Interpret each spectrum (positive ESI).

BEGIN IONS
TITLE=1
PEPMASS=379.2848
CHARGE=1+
57.070 6 C4H9+
67.055 3
69.070 6 C5H9+
71.086 4
81.070 6 C6H9+
83.086 4 C6H11+
95.086 9 C7H11+
97.101 3
109.102 4 C8H13+
111.044 4
113.000 6
123.044 100 C7H7O2+
124.048 7
129.048 3
137.060 3
145.043 4
145.134 4
149.060 5 C9H9O2+
163.076 4
169.026 10
333.279 4
361.274 52 C23H37O3+
362.278 16
END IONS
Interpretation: Composition C23H39O4+; not identified further. Retention 322 s.

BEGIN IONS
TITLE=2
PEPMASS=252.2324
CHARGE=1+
55.055 18 C4H7+
57.070 15 C4H9+
67.055 18 C5H7+
69.070 41 C5H9+
71.086 9 C5H11+
81.070 84 C6H9+
82.074 6
83.086 45 C6H11+
95.086 100 C7H11+
96.089 9
97.101 68 C7H13+
98.105 5
99.081 5 C6H11O+
101.096 4 C6H13O+
107.086 3
109.102 78 C8H13+
110.105 6
111.117 41 C8H15+
112.120 4
115.112 5 C7H15O+
121.102 4
123.117 91 C9H15+
124.121 10
125.133 3
129.128 8 C8H17O+
133.102 3
135.117 3
137.133 74 C10H17+
138.136 8
139.149 5 C10H19+
151.149 17 C11H19+
153.164 9 C11H21+
193.196 54 C14H25+
194.199 9
211.206 66 C14H27O+
212.210 14
END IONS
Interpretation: Composition C16H30NO+; not identified further. Retention 323 s.

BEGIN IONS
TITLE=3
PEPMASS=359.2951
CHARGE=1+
55.055 23 C4H7+
57.070 40 C4H9+
58.066 24
67.055 45 C5H7+
69.070 57 C5H9+
74.060 41
79.055 25 C6H7+
81.070 91 C6H9+
83.086 49 C6H11+
85.065 20 C5H9O+
90.055 30
91.054 69 C7H7+
93.070 37 C7H9+
95.086 100 C7H11+
97.101 46 C7H13+
105.034 26 C7H5O+
105.070 35 C8H9+
107.086 48 C8H11+
109.102 64 C8H13+
117.070 21 C9H9+
119.086 39 C9H11+
121.102 68 C9H13+
123.044 31 C7H7O2+
123.117 32 C9H15+
133.102 32 C10H13+
135.117 71 C10H15+
147.118 28 C11H15+
149.133 55 C11H17+
159.117 27 C12H15+
161.133 21 C12H17+
163.075 58 C10H11O2+
163.148 29 C12H19+
244.133 42
268.301 21
319.225 90
359.295 48 C24H39O2+ (precursor)
END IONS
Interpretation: Composition C24H39O2+; not identified further. Retention 323 s.

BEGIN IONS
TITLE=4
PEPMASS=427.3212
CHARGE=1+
57.070 3
60.081 14
69.070 4 C5H9+
81.070 9 C6H9+
83.086 3
84.081 4
85.029 96 C4H5O2+
86.032 10
93.070 4
95.086 10 C7H11+
97.101 3
107.086 5 C8H11+
109.101 12 C8H13+
115.037 14
119.086 3
121.102 7 C9H13+
123.117 6 C9H15+
127.112 3
133.102 4
135.117 9 C10H15+
149.133 4 C11H17+
151.076 100 C9H11O2+
152.079 10
153.128 4 C10H17O+
165.091 10 C10H13O2+
177.092 6 C11H13O2+
191.107 26 C12H15O2+
192.111 4
203.180 4
205.123 11 C13H17O2+
324.327 5
END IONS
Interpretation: Composition C28H43O3+; not identified further. Likely class: Prenol lipids. Retention 324 s.
Ranked candidates for C28H42O3 [M+H]+: 0.23 13'-Hydroxy-gamma-tocotrienol, CC(=CCCC(C)=CCCC(C)=CCCC1(C)CCc2cc(O)c(C)c(C)c2O1)CO; 0.05 CC(C)=CCCC(C)=CCCC(C)=CCCC(C)(O)CCC1=CC(=O)C(C)=C(C)C1=O; 0.04 CC(C)=CCCC(C)=CCCC(C)=CCCC1(C)CCc2c(C)c(OO)cc(C)c2O1; 0.04 CC(C)=CCCC(C)=CCCC(C)=CCCC1(C)CCc2cc(OO)c(C)c(C)c2O1; 0.64 none of these

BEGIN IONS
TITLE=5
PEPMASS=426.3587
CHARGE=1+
60.081 14 C3H10N+
81.070 4
84.081 5 C5H10N+
85.029 100 C4H5O2+
86.032 4
95.086 5 C7H11+
109.102 3
144.102 3
151.076 3
165.091 22 C10H13O2+
426.358 36 C25H48NO4+ (precursor)
END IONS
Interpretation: Level 3: CAR 18:1 | C25H47NO4 | [M+H]+. Double-bond position and branching are not determined. Retention 325 s.

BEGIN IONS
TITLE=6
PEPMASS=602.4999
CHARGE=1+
55.055 7 C4H7+
67.055 27 C5H7+
69.070 18 C5H9+
81.070 62 C6H9+
83.086 20 C6H11+
85.065 7 C5H9O+
93.070 11 C7H9+
95.086 66 C7H11+
97.101 23 C7H13+
105.070 8 C8H9+
107.086 13 C8H11+
109.101 43 C8H13+
111.117 10 C8H15+
119.086 10 C9H11+
121.102 27 C9H13+
123.117 27 C9H15+
133.102 14 C10H13+
135.117 24 C10H15+
137.133 15 C10H17+
147.117 17 C11H15+
149.133 9 C11H17+
151.148 7 C11H19+
161.133 20 C12H17+
165.128 11 C11H17O+
179.143 10 C12H19O+
217.195 14 C16H25+
235.206 15 C16H27O+
243.211 14 C18H27+
253.216 16 C16H29O2+
261.221 30 C18H29O+
262.225 7
279.232 100 C18H31O2+
280.235 21
297.243 45 C18H33O3+
298.246 9
567.462 8 C34H63O6+
END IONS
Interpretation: Composition C34H68NO7+; not identified further. Retention 326 s.

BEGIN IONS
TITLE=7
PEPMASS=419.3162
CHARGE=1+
67.055 5 C5H7+
69.070 8 C5H9+
79.055 4
81.070 14 C6H9+
83.086 4
91.054 5 C7H7+
93.070 10 C7H9+
95.086 14 C7H11+
105.070 8 C8H9+
107.086 11 C8H11+
109.102 14 C8H13+
119.086 9 C9H11+
121.102 9 C9H13+
123.117 5 C9H15+
131.086 5 C10H11+
133.102 8 C10H13+
135.117 8 C10H15+
136.076 3
145.102 11 C11H13+
147.117 10 C11H15+
149.133 5 C11H17+
159.117 10 C12H15+
161.133 7 C12H17+
165.091 100 C10H13O2+
173.133 6 C13H17+
175.149 5 C13H19+
177.092 6 C11H13O2+
179.107 6 C11H15O2+
187.149 6 C14H19+
189.164 5 C14H21+
191.107 4
201.165 16 C15H21+
203.107 3
203.180 7 C15H23+
205.123 26 C13H17O2+
363.207 5
END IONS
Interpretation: C26H43O4+; most likely C26H42O4 as [M+H]+. No structure assigned. Retention 331 s.
Ranked candidates for C26H42O4 [M+H]+: 0.23 11'-Carboxy-alpha-chromanol, Cc1c(C)c2c(c(C)c1O)CCC(C)(CCCC(C)CCCC(C)CCC(=O)O)O2; 0.04 CCCCCCCCCCCCC1(C)CCc2c(c(C)c(C)c(OC)c2C(=O)O)O1; 0.73 none of these

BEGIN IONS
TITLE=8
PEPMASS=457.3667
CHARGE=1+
67.055 6 C5H7+
69.070 12 C5H9+
81.070 30 C6H9+
83.086 6 C6H11+
86.097 6
93.070 21 C7H9+
95.086 36 C7H11+
97.101 6 C7H13+
105.070 11 C8H9+
107.086 26 C8H11+
109.102 29 C8H13+
119.086 16 C9H11+
121.102 29 C9H13+
123.117 17 C9H15+
133.102 16 C10H13+
135.117 19 C10H15+
145.102 8 C11H13+
147.117 15 C11H15+
149.133 14 C11H17+
151.076 100 C9H11O2+
152.079 6
159.117 10 C12H15+
161.133 17 C12H17+
163.148 6 C12H19+
165.091 28 C10H13O2+
167.071 14
173.133 8 C13H17+
175.149 10 C13H19+
177.092 10 C11H13O2+
187.149 5 C14H19+
189.092 9
189.164 9 C14H21+
191.107 35 C12H15O2+
201.165 5 C15H21+
203.107 7 C13H15O2+
205.123 9 C13H17O2+
END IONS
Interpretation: Level 3: related to the [M+H-2H2O]+ ion of Protopanaxadiol, CC(C)=CCCC(C)(O)C1CCC2(C)C1C(O)CC1C3(C)CCC(O)C(C)(C)C3CCC12C, with +O2 (+31.9898 Da). Ion formula C30H49O3+. Probably two more oxygens; the site is not known. The scaffold is a hypothesis. Retention 332 s.

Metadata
Organism: Mus musculus
Instrument: Q Exactive
Sample: material: feces
Data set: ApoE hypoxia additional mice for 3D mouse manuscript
Tags: bile acids, murine
